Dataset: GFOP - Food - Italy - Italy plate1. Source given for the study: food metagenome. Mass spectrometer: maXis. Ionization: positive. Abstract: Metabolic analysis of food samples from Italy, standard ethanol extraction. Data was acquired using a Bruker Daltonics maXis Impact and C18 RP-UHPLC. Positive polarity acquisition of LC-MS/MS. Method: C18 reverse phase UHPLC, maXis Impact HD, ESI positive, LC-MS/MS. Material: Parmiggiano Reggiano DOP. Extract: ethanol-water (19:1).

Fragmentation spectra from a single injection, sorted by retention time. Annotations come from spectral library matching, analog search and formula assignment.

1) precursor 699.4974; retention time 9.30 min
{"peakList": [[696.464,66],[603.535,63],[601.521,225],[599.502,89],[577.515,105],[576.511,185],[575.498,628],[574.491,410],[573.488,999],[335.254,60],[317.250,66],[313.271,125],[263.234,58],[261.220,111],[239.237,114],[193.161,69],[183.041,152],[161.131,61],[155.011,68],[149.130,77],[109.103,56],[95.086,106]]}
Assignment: CCC=CCC=CCC=CCCCCCCCC(=O)OC(COC(=O)CCCCCCCCCCCCCCC)COP(=O)(O)OCC or a close isomer (C39H71O8P, [M+H]+). Likely class: Glycerophospholipids. Estimated probability 0.91.
Possible structures for C39H71O8P [M+H]+ (probability): CCC=CCC=CCC=CCCCCCCCC(=O)OC(COC(=O)CCCCCCCCCCCCCCC)COP(=O)(O)OCC: 32% | not listed: 68%
Peak assignments: 603.535: C39H71O4+ (HO4P lost) | 599.502: C39H67O4+ (H5O4P lost) | 577.515: C37H69O4+ (C2H3O4P lost) | 575.498: C37H67O4+ (C2H5O4P lost) | 573.488: C37H65O4+ (C2H7O4P lost) | 335.254: C21H35O3+ | 313.271: C19H37O3+ | 263.234: C18H31O+ | 261.220: C18H29O+ | 183.041: C5H12O5P+ | 161.131: C12H17+ | 149.130: C11H17+ | 95.086: C7H11+

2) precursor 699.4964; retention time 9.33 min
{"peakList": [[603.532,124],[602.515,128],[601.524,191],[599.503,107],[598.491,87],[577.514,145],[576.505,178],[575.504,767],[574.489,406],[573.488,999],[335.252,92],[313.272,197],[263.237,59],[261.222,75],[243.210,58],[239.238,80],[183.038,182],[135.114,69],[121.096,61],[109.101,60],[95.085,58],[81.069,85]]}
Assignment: CCC=CCC=CCC=CCCCCCCCC(=O)OC(COC(=O)CCCCCCCCCCCCCCC)COP(=O)(O)OCC or a close isomer (C39H71O8P, [M+H]+). Likely class: Glycerophospholipids. Estimated probability 0.91.
Possible structures for C39H71O8P [M+H]+ (probability): CCC=CCC=CCC=CCCCCCCCC(=O)OC(COC(=O)CCCCCCCCCCCCCCC)COP(=O)(O)OCC: 32% | not listed: 68%
Peak assignments: 603.532: C39H71O4+ (HO4P lost) | 599.503: C39H67O4+ (H5O4P lost) | 577.514: C37H69O4+ (C2H3O4P lost) | 575.504: C37H67O4+ (C2H5O4P lost) | 573.488: C37H65O4+ (C2H7O4P lost) | 335.252: C21H35O3+ | 313.272: C19H37O3+ | 263.237: C18H31O+ | 261.222: C18H29O+ | 243.210: C18H27+ | 109.101: C8H13+ | 95.085: C7H11+ | 81.069: C6H9+

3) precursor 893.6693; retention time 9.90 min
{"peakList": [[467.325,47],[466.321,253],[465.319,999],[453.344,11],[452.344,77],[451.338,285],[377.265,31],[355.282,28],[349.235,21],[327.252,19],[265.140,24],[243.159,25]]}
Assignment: No annotation.

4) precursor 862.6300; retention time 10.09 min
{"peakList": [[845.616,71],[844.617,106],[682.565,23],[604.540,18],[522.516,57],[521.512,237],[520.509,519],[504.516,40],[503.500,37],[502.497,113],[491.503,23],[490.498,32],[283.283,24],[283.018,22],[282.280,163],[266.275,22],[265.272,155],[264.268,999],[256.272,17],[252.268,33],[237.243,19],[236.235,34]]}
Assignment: [M+H]+ of Hex2Cer 18:1;O2/16:0, C46H87NO13; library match, given at the level the spectrum supports.
Peak assignments: 520.509: C34H66NO2+ | 502.497: C34H64NO+ | 490.498: C33H64NO+ | 264.268: C18H34N+ | 252.268: C17H34N+

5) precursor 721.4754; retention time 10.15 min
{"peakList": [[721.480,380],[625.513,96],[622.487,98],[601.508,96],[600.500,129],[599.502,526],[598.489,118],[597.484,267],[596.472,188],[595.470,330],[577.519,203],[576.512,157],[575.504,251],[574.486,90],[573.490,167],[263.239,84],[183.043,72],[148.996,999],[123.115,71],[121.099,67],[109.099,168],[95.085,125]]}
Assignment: CCC=CCC=CCC=CCCCCCCCC(=O)OC(COC(=O)CCCCCCCCCCCCCCC)COP(=O)(O)OCC or a close isomer (C39H71O8P, [M+Na]+). Estimated probability 0.91.
Possible structures for C39H71O8P [M+Na]+ (probability): CCC=CCC=CCC=CCCCCCCCC(=O)OC(COC(=O)CCCCCCCCCCCCCCC)COP(=O)(O)OCC: 31% | CCCC=CCC=CCCCCCCCC(=O)OC(COC(=O)CCCCCCCC=CCCCCCCCC)COP(=O)(O)OCC: 4% | CCC=CCC=CCC=CCCCCCCCCCC(=O)OC(COC(=O)CCCCCCCCCCCCC)COP(=O)(O)OCC: 3% | not listed: 62%
Peak assignments: 721.480: precursor | 625.513: C39H70NaO4+ (HO4P lost) | 597.484: C37H66NaO4+ (C2H5O4P lost) | 577.519: C37H69O4+ (C2H2NaO4P lost) | 575.504: C37H67O4+ (C2H4NaO4P lost) | 183.043: C12H7O2+ | 148.996: C2H7NaO4P+ | 123.115: C9H15+ | 95.085: C7H11+

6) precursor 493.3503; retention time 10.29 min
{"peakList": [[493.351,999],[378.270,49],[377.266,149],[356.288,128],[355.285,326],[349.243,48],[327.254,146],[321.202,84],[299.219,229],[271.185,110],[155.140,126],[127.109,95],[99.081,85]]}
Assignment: C27H50NaO6+; most likely C27H50O6 as [M+Na]+. No structure assigned. Estimated probability 0.98.
Peak assignments: 493.351: precursor | 377.266: C21H38NaO4+ (C6H12O2 lost) | 355.285: C21H39O4+ (C6H11NaO2 lost) | 321.202: C17H30NaO4+ (C10H20O2 lost) | 271.185: C13H28NaO4+ | 99.081: C6H11O+

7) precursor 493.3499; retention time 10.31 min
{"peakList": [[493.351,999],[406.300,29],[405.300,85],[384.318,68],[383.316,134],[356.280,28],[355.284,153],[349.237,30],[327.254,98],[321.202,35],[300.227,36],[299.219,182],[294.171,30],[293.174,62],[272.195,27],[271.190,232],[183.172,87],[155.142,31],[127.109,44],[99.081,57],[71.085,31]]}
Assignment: C27H50NaO6+; most likely C27H50O6 as [M+Na]+. No structure assigned. Estimated probability 0.97.
Peak assignments: 493.351: precursor | 405.300: C25H41O4+ (C2H9NaO2 lost) | 383.316: C23H43O4+ (C4H7NaO2 lost) | 355.284: C21H39O4+ (C6H11NaO2 lost) | 321.202: C17H30NaO4+ (C10H20O2 lost) | 271.190: C15H27O4+ | 183.172: C12H23O+ | 155.142: C10H19O+ | 127.109: C8H15O+ | 71.085: C5H11+

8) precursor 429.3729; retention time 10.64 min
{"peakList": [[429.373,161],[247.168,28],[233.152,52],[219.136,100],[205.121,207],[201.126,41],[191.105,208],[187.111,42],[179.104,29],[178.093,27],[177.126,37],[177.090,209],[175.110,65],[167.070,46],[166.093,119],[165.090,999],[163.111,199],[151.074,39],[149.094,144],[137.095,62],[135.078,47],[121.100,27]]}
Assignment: Ion formula C29H49O2+; adduct and structure open. Estimated probability 0.99.
Possible structures (probability): Cc1c(C)c2c(c(C)c1O)C=CC(C)(CCCC(C)CCCC(C)CCCC(C)C)O2 as [M+H]+: 12% | Tocopherylquinone, CC1=C(C)C(=O)C(CCC(C)(O)CCCC(C)CCCC(C)CCCC(C)C)=C(C)C1=O as [M+H-H2O]+: 9% | Cc1c(C)c2c(c(C)c1O)CCC(C)(CCCC(C)CCCC(C)CCCC(C)(C)O)O2 as [M+H-H2O]+: 4% | 13-hydroxy-alpha-tocopherol, Cc1c(C)c2c(c(C)c1O)CCC(C)(CCCC(C)CCCC(C)CCCC(C)CO)O2 as [M+H-H2O]+: 3% | not listed: 72%
Peak assignments: 429.373: precursor | 233.152: C15H21O2+ (C14H28 lost) | 219.136: C14H19O2+ | 205.121: C13H17O2+ | 201.126: C14H17O+ | 191.105: C12H15O2+ | 187.111: C13H15O+ | 177.090: C11H13O2+ | 175.110: C12H15O+ | 165.090: C10H13O2+ | 163.111: C11H15O+ | 149.094: C10H13O+ | 137.095: C9H13O+ | 135.078: C9H11O+

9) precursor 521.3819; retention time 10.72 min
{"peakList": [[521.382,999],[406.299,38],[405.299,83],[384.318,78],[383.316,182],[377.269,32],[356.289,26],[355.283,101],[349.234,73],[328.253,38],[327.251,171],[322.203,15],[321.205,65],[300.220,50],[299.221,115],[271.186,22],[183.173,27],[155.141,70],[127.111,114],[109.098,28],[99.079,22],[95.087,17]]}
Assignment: C29H54NaO6+; most likely C29H54O6 as [M+Na]+. No structure assigned. Estimated probability 1.00.
Peak assignments: 383.316: C23H43O4+ (C6H11NaO2 lost) | 355.283: C21H39O4+ (C8H15NaO2 lost) | 349.234: C19H34NaO4+ (C10H20O2 lost) | 327.251: C19H35O4+ (C10H19NaO2 lost) | 299.221: C17H31O4+ | 183.173: C12H23O+ | 155.141: C10H19O+ | 127.111: C8H15O+ | 99.079: C6H11O+

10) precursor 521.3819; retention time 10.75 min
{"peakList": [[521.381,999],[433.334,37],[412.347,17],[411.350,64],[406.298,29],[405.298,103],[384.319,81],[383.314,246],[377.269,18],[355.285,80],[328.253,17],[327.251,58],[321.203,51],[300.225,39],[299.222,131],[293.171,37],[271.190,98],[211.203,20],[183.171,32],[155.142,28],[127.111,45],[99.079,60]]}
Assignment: C29H54NaO6+; most likely C29H54O6 as [M+Na]+. No structure assigned. Estimated probability 0.97.
Peak assignments: 521.381: precursor | 405.298: C23H42NaO4+ (C6H12O2 lost) | 383.314: C23H43O4+ (C6H11NaO2 lost) | 355.285: C21H39O4+ (C8H15NaO2 lost) | 321.203: C17H30NaO4+ | 299.222: C17H31O4+ | 293.171: C15H26NaO4+ | 271.190: C15H27O4+ | 211.203: C14H27O+ | 183.171: C12H23O+ | 155.142: C10H19O+ | 127.111: C8H15O+ | 99.079: C6H11O+

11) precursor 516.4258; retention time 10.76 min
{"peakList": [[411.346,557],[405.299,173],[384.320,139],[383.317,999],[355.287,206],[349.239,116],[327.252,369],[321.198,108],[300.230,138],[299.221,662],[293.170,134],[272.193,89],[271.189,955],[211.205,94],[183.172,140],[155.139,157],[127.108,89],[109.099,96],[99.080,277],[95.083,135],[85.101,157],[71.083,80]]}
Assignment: Ion formula C29H58NO6+; adduct and structure open. Another ion of the same compound would help confirm this. Estimated probability 0.97.
Peak assignments: 411.346: C25H47O4+ (C4H11NO2 lost) | 327.252: C19H35O4+ (C10H23NO2 lost) | 299.221: C17H31O4+ | 271.189: C15H27O4+ | 211.205: C14H27O+ | 183.172: C12H23O+ | 109.099: C8H13+ | 99.080: C6H11O+ | 85.101: C6H13+

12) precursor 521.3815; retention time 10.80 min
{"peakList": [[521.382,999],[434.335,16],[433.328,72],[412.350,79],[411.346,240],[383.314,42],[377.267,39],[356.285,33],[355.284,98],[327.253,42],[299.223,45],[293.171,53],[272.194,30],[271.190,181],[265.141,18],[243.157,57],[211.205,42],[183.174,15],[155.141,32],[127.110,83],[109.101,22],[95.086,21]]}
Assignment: C29H54NaO6+; most likely C29H54O6 as [M+Na]+. No structure assigned. Likely class: Glycerolipids. Estimated probability 0.98.
Peak assignments: 521.382: precursor | 411.346: C25H47O4+ (C4H7NaO2 lost) | 355.284: C21H39O4+ (C8H15NaO2 lost) | 327.253: C19H35O4+ (C10H19NaO2 lost) | 293.171: C15H26NaO4+ | 271.190: C15H27O4+ | 265.141: C15H21O4+ | 211.205: C14H27O+ | 183.174: C12H23O+ | 155.141: C10H19O+ | 127.110: C8H15O+ | 109.101: C8H13+ | 95.086: C7H11+

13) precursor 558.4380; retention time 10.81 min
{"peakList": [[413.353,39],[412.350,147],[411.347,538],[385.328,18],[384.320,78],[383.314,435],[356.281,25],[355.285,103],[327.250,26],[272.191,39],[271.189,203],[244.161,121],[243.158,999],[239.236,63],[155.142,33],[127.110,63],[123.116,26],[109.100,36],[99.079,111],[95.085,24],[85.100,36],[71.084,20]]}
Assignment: Ion formula C31H60NO7+; adduct and structure open. Estimated probability 0.91.
Peak assignments: 383.314: C23H43O4+ (C8H17NO3 lost) | 355.285: C21H39O4+ | 271.189: C15H27O4+ | 243.158: C13H23O4+ | 239.236: C16H31O+ | 127.110: C8H15O+ | 99.079: C6H11O+

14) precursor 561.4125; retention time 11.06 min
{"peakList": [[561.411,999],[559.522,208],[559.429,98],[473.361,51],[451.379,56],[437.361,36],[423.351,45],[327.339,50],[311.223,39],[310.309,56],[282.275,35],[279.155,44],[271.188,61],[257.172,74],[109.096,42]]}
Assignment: No confident match or formula.

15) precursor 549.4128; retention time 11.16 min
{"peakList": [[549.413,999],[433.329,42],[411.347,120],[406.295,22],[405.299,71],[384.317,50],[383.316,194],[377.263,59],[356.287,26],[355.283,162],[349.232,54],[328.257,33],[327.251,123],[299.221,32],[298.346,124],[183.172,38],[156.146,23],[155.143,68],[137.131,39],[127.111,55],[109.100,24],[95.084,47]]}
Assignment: Ion formula probably C31H58NaO6+.
Peak assignments: 549.413: precursor | 433.329: C25H46NaO4+ (C6H12O2 lost) | 411.347: C25H47O4+ (C6H11NaO2 lost) | 383.316: C23H43O4+ (C8H15NaO2 lost) | 377.263: C21H38NaO4+ (C10H20O2 lost) | 355.283: C21H39O4+ (C10H19NaO2 lost) | 349.232: C19H34NaO4+ | 299.221: C17H31O4+ | 183.172: C12H23O+ | 155.143: C10H19O+ | 137.131: C10H17+ | 127.111: C8H15O+ | 109.100: C8H13+ | 95.084: C7H11+

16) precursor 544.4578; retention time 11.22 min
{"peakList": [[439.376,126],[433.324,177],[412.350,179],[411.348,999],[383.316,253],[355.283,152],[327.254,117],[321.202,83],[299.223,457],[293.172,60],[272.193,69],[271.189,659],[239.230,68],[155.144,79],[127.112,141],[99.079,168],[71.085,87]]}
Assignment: Ion formula C31H62NO6+; adduct and structure open. Estimated probability 1.00.
Peak assignments: 439.376: C27H51O4+ (C4H11NO2 lost) | 383.316: C23H43O4+ (C8H19NO2 lost) | 355.283: C21H39O4+ (C10H23NO2 lost) | 293.172: C17H25O4+ | 271.189: C15H27O4+ | 127.112: C8H15O+ | 99.079: C6H11O+ | 71.085: C5H11+

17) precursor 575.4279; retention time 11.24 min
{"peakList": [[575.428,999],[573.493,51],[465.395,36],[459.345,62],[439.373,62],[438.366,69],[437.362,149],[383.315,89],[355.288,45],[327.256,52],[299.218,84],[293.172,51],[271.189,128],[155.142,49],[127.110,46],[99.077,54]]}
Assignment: C33H60NaO6+; most likely C33H60O6 as [M+Na]+. No structure assigned. Estimated probability 0.94.
Peak assignments: 575.428: precursor | 459.345: C27H48NaO4+ (C6H12O2 lost) | 437.362: C27H49O4+ (C6H11NaO2 lost) | 383.315: C23H43O4+ (C10H17NaO2 lost) | 271.189: C15H27O4+ | 155.142: C10H19O+ | 127.110: C8H15O+

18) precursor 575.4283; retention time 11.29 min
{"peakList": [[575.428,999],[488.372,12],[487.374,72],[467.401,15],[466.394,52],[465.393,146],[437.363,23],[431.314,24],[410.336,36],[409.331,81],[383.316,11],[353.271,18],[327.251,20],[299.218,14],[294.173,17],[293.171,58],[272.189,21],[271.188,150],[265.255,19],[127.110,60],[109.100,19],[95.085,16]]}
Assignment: C33H60NaO6+; most likely C33H60O6 as [M+Na]+. No structure assigned. Estimated probability 0.98.
Peak assignments: 575.428: precursor | 467.401: C27H56NaO4+ (C6H4O2 lost) | 465.393: C29H53O4+ (C4H7NaO2 lost) | 437.363: C27H49O4+ (C6H11NaO2 lost) | 409.331: C25H45O4+ (C8H15NaO2 lost) | 383.316: C23H43O4+ (C10H17NaO2 lost) | 327.251: C19H35O4+ | 127.110: C8H15O+ | 109.100: C8H13+ | 95.085: C7H11+

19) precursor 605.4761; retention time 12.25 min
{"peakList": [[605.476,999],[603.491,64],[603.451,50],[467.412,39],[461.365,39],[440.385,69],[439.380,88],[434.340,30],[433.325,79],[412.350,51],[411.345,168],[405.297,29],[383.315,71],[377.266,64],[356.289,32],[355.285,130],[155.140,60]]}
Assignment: Ion formula probably C35H66NaO6+.
Peak assignments: 605.476: precursor | 433.325: C25H46NaO4+ (C10H20O2 lost) | 411.345: C25H47O4+ (C10H19NaO2 lost) | 405.297: C23H42NaO4+ | 383.315: C23H43O4+ | 377.266: C21H38NaO4+ | 155.140: C10H19O+

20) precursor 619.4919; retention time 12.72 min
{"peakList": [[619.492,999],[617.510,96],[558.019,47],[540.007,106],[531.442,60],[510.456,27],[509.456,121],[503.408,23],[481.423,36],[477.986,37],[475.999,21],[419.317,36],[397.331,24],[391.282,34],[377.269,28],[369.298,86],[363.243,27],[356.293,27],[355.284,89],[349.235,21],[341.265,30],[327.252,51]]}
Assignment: C36H68NaO6+; most likely C36H68O6 as [M+Na]+. No structure assigned. Estimated probability 0.97.
Peak assignments: 619.492: precursor | 509.456: C32H61O4+ (C4H7NaO2 lost) | 397.331: C24H45O4+ | 391.282: C22H40NaO4+ | 355.284: C21H39O4+ | 349.235: C19H34NaO4+ | 327.252: C19H35O4+
